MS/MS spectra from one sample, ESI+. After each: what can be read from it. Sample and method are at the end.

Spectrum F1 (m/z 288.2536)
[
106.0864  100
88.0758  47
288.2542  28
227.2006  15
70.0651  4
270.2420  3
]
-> [M+H]+ of Lauryl diethanolamide (C16H33NO3); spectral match. CCCCCCCCCCCC(=O)N(CCO)CCO Chain isomers are possible. (Lipids and lipid-like molecules > Fatty Acyls). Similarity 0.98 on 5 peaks.
Peak formulas, by exact mass: 288.2542: precursor; 270.2420: C16H32NO2+; 227.2006: C14H27O2+; 106.0864: C4H12NO2+; 88.0758: C4H10NO+; 70.0651: C4H8N+

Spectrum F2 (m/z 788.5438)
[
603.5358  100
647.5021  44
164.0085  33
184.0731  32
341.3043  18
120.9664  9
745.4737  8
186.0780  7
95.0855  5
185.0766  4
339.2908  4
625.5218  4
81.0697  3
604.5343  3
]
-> Level 3: PS 36:2 | C42H78NO10P | [M+H]+. Only the total of carbons and double bonds is known.
Peak formulas, by exact mass: 647.5021: C36H72O7P+; 603.5358: C39H71O4+; 341.3043: C21H41O3+; 95.0855: C7H11+

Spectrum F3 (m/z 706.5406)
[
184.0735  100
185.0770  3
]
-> phosphatidylcholine; PC 30:0; C38H76NO8P; [M+H]+.
Peak formulas, by exact mass: 184.0735: C5H15NO4P+

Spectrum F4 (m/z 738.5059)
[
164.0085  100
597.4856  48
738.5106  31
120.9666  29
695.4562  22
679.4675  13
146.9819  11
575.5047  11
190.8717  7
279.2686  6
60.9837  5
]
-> Ion C39H74NNaO8P+, likely [M+Na]+ of C39H74NO8P; structure open. Class: Glycerophospholipids. Estimated probability 0.92.
Peak formulas, by exact mass: 738.5106: precursor; 597.4856: C37H66NaO4+; 575.5047: C37H67O4+; 279.2686: C19H35O+; 164.0085: C2H8NNaO4P+; 146.9819: C2H5NaO4P+

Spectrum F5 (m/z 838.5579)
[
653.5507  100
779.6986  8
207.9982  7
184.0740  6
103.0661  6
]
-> Fragments are those of a phosphatidylserine. Mass fits PS 40:5, C46H80NO10P, as [M+H]+.

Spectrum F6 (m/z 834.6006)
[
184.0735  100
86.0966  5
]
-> Level 3: PC 40:6 | C48H84NO8P | [M+H]+.
Peak formulas, by exact mass: 184.0735: C5H15NO4P+; 86.0966: C5H12N+

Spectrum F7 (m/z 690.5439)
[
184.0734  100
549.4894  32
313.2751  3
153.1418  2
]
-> [M+H]+ of PC O-30:1, C38H76NO7P (rule-based lipid annotation).
Peak formulas, by exact mass: 549.4894: C35H65O4+; 184.0734: C5H15NO4P+

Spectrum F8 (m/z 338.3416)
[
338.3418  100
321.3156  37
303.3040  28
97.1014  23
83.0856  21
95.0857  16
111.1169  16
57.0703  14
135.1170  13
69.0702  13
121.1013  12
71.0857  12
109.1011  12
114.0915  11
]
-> C22H43NO, seen as [M+H]+: FA 22:1 amide. Class: fatty acid amide.
Peak formulas, by exact mass: 338.3418: precursor; 321.3156: C22H41O+; 303.3040: C22H39+; 135.1170: C10H15+; 121.1013: C9H13+; 114.0915: C6H12NO+; 111.1169: C8H15+; 109.1011: C8H13+; 97.1014: C7H13+; 95.0857: C7H11+; 83.0856: C6H11+; 71.0857: C5H11+; 69.0702: C5H9+; 57.0703: C4H9+

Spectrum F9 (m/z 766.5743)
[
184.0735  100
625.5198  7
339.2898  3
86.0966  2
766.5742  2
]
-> Level 3: PC O-36:5 | C44H80NO7P | [M+H]+.
Peak formulas, by exact mass: 766.5742: precursor; 184.0735: C5H15NO4P+

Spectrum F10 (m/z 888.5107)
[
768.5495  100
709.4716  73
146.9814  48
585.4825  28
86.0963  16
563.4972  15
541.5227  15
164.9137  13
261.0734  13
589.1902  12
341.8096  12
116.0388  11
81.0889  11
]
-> Unassigned.

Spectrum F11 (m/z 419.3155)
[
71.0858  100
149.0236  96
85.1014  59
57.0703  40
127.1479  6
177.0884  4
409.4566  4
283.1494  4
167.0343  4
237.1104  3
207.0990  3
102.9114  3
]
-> The ion is best explained as C26H43O4+.
Peak formulas, by exact mass: 149.0236: C8H5O3+; 127.1479: C9H19+; 85.1014: C6H13+; 71.0858: C5H11+; 57.0703: C4H9+

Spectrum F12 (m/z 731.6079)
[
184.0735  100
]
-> Composition C41H84N2O6P+; not identified further. Class: Sphingolipids. Estimated probability 1.00.
Peak formulas, by exact mass: 184.0735: C5H15NO4P+

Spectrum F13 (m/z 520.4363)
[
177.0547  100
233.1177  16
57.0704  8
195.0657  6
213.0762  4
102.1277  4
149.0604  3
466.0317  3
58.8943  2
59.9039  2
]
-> Ion C32H58NO4+, likely [M+NH4]+ of C32H54O4; structure open. Estimated probability 0.97.
Peak formulas, by exact mass: 233.1177: C14H17O3+; 195.0657: C10H11O4+; 177.0547: C10H9O3+; 57.0704: C4H9+

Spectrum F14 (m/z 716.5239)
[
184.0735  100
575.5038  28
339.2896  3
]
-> Composition C39H75NO8P+; not identified further. Class: Glycerophospholipids. Estimated probability 1.00.
Peak formulas, by exact mass: 575.5038: C37H67O4+; 184.0735: C5H15NO4P+

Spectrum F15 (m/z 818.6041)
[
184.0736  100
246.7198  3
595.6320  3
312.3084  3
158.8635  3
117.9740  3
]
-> Level 3: PC O-40:7 | C48H84NO7P | [M+H]+.
Peak formulas, by exact mass: 184.0736: C5H15NO4P+

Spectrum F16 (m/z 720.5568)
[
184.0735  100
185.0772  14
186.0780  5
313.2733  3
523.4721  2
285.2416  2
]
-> PC 31:0, C39H78NO8P, [M+H]+; phosphatidylcholine by its class-specific fragments.
Peak formulas, by exact mass: 184.0735: C5H15NO4P+

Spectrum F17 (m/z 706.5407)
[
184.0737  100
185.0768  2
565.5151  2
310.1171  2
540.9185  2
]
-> phosphatidylcholine; PC 30:0; C38H76NO8P; [M+H]+.
Peak formulas, by exact mass: 184.0737: C5H15NO4P+

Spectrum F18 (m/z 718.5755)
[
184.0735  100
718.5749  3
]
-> Ion C40H81NO7P+, likely [M+H]+ of C40H80NO7P; structure open. Class: Glycerophospholipids. Estimated probability 0.97.
Peak formulas, by exact mass: 718.5749: precursor; 184.0735: C5H15NO4P+

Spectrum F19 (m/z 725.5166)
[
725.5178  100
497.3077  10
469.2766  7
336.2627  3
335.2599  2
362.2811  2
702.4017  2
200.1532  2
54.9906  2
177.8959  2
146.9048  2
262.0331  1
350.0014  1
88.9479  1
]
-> No confident match or formula.

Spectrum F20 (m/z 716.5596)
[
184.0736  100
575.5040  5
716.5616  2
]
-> Ion C40H79NO7P+, likely [M+H]+ of C40H78NO7P; structure open. Class: Glycerophospholipids. Estimated probability 0.95.
Peak formulas, by exact mass: 716.5616: precursor; 575.5040: C37H67O4+; 184.0736: C5H15NO4P+

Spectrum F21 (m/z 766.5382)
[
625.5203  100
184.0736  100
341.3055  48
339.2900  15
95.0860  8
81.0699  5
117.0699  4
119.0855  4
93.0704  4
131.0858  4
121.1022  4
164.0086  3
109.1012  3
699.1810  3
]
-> Composition C43H77NO8P+; not identified further. Class: Glycerophospholipids. Estimated probability 1.00.
Peak formulas, by exact mass: 625.5203: C41H69O4+; 341.3055: C21H41O3+; 339.2900: C21H39O3+; 184.0736: C5H15NO4P+; 117.0699: C9H9+; 95.0860: C7H11+; 81.0699: C6H9+

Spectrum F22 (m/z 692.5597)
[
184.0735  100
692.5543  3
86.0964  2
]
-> Lipid PC O-30:0 (C38H78NO7P, [M+H]+); chains and positions are not fixed. Estimated probability 0.98.
Peak formulas, by exact mass: 692.5543: precursor; 184.0735: C5H15NO4P+

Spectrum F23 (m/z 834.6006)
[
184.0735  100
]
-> Level 3: PC 40:6 | C48H84NO8P | [M+H]+. Only the total of carbons and double bonds is known.
Peak formulas, by exact mass: 184.0735: C5H15NO4P+

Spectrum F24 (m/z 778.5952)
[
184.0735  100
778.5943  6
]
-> No annotation.

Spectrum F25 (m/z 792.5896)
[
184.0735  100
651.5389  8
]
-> Level 3: PC O-38:6 | C46H82NO7P | [M+H]+.
Peak formulas, by exact mass: 184.0735: C5H15NO4P+

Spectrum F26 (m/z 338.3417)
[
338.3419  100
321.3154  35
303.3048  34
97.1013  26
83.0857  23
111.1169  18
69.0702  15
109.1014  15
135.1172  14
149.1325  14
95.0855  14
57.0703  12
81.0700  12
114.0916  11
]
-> FA 22:1 amide, C22H43NO, [M+H]+ (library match). Compound class: fatty acid amide.
Peak formulas, by exact mass: 338.3419: precursor; 321.3154: C22H41O+; 303.3048: C22H39+; 149.1325: C11H17+; 135.1172: C10H15+; 114.0916: C6H12NO+; 111.1169: C8H15+; 109.1014: C8H13+; 97.1013: C7H13+; 95.0855: C7H11+; 83.0857: C6H11+; 81.0700: C6H9+; 69.0702: C5H9+; 57.0703: C4H9+

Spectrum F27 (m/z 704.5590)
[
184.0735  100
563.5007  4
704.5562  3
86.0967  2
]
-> Lipid PC O-31:1 (C39H78NO7P, [M+H]+); chains and positions are not fixed. Estimated probability 0.99.
Peak formulas, by exact mass: 704.5562: precursor; 184.0735: C5H15NO4P+

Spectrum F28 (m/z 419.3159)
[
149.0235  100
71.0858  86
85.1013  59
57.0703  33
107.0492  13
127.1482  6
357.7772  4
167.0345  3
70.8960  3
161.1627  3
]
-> Precursor ion composition C26H43O4+; no structure assigned.
Peak formulas, by exact mass: 149.0235: C8H5O3+; 127.1482: C9H19+; 107.0492: C7H7O+; 85.1013: C6H13+; 71.0858: C5H11+; 57.0703: C4H9+

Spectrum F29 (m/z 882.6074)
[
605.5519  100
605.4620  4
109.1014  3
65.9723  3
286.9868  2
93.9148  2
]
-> phosphatidylinositol; PI 36:1; C45H85O13P; [M+NH4]+. Only the total of carbons and double bonds is known.
Peak formulas, by exact mass: 605.5519: C39H73O4+

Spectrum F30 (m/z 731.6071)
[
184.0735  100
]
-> Composition C41H84N2O6P+; not identified further. Class: Sphingolipids. Estimated probability 1.00.
Peak formulas, by exact mass: 184.0735: C5H15NO4P+

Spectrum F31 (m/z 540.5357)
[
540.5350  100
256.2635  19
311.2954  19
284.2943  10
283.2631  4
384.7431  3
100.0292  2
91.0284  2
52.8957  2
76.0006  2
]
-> Composition C34H70NO3+; not identified further. Estimated probability 0.99.
Peak formulas, by exact mass: 540.5350: precursor; 311.2954: C20H39O2+; 284.2943: C18H38NO+; 283.2631: C18H35O2+; 256.2635: C16H34NO+

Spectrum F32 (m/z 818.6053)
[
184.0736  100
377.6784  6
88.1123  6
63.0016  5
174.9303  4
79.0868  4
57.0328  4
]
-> Level 3: PC O-40:7 | C48H84NO7P | [M+H]+. Only the total of carbons and double bonds is known.
Peak formulas, by exact mass: 184.0736: C5H15NO4P+; 88.1123: C5H14N+; 57.0328: C3H5O+

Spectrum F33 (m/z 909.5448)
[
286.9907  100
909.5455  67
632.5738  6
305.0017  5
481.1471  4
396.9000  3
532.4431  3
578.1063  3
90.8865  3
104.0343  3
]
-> Not annotated.

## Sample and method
Species: Homo sapiens
Instrument: Thermo Q Exactive Orbitrap
Extract: butanol-methanol 1:1
Material: prostate cancer cells
Strain: 22Rv1
Genotype: wild type control
Sample: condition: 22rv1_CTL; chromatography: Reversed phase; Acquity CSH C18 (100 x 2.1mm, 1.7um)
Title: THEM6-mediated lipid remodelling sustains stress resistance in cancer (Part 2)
